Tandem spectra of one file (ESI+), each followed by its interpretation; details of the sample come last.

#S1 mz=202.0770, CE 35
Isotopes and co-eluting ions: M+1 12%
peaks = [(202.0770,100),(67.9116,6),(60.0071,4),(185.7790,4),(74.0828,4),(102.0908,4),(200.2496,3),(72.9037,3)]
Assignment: No confident match or formula. Observed at 12.7 min.

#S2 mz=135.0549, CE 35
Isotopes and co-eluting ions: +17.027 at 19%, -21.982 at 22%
peaks = [(107.0599,100,"C6H7N2+ (CO lost)"),(135.0547,87,"C7H7N2O+ precursor"),(80.0490,69,"C5H6N+ (C2HNO lost)"),(53.0383,32,"C4H5+ (C3H2N2O lost)"),(122.1323,21)]
Assignment: Composition C7H7N2O+; not identified further. Observed at 13.1 min.

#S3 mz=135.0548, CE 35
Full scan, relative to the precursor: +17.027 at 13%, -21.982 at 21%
peaks = [(135.0546,100,"C7H7N2O+ precursor"),(107.0598,58,"C6H7N2+ (CO lost)"),(80.0491,56,"C5H6N+ (C2HNO lost)"),(53.0383,43,"C4H5+ (C3H2N2O lost)"),(108.0024,21),(70.0733,17)]
Assignment: Composition C7H7N2O+; not identified further. Observed at 13.2 min.

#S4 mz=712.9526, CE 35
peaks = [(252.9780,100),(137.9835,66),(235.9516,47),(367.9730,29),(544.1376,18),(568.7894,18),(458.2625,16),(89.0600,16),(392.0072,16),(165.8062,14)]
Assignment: No confident match or formula. Observed at 12.6 min.

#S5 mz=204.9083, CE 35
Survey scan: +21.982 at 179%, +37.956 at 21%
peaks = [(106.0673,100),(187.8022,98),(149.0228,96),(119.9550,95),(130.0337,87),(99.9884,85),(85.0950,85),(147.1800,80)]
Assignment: Unassigned. Observed at 13.4 min.

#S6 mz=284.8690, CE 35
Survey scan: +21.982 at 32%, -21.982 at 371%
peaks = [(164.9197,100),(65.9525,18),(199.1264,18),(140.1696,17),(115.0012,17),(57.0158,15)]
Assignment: No annotation. Observed at 12.8 min.

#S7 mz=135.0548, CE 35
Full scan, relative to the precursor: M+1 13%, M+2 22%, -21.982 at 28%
peaks = [(107.0598,100,"C6H7N2+ (CO lost)"),(135.0547,86,"C7H7N2O+ precursor"),(80.0492,82,"C5H6N+ (C2HNO lost)"),(53.0383,27,"C4H5+ (C3H2N2O lost)"),(102.8792,18),(91.0413,16,"C6H5N+•")]
Assignment: Composition C7H7N2O+; not identified further. Observed at 13.1 min.

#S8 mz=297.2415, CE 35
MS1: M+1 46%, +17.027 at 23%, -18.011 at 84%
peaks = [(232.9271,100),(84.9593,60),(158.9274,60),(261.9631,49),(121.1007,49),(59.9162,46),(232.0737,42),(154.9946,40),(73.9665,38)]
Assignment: Unassigned. Observed at 13.5 min.

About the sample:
Source: Homo sapiens
Acquired on: Obitrap ID-X Tribrid
Study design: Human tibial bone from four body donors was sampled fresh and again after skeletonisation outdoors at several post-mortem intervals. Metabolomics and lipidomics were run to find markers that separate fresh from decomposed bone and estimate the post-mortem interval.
Method: HILIC, positive ESI, metabolomics
Decomposition stage: Fresh
Clinical group: deceased body donor
Time: 2-10 days (fresh, pre-placement)
Material: tibial bone
Title: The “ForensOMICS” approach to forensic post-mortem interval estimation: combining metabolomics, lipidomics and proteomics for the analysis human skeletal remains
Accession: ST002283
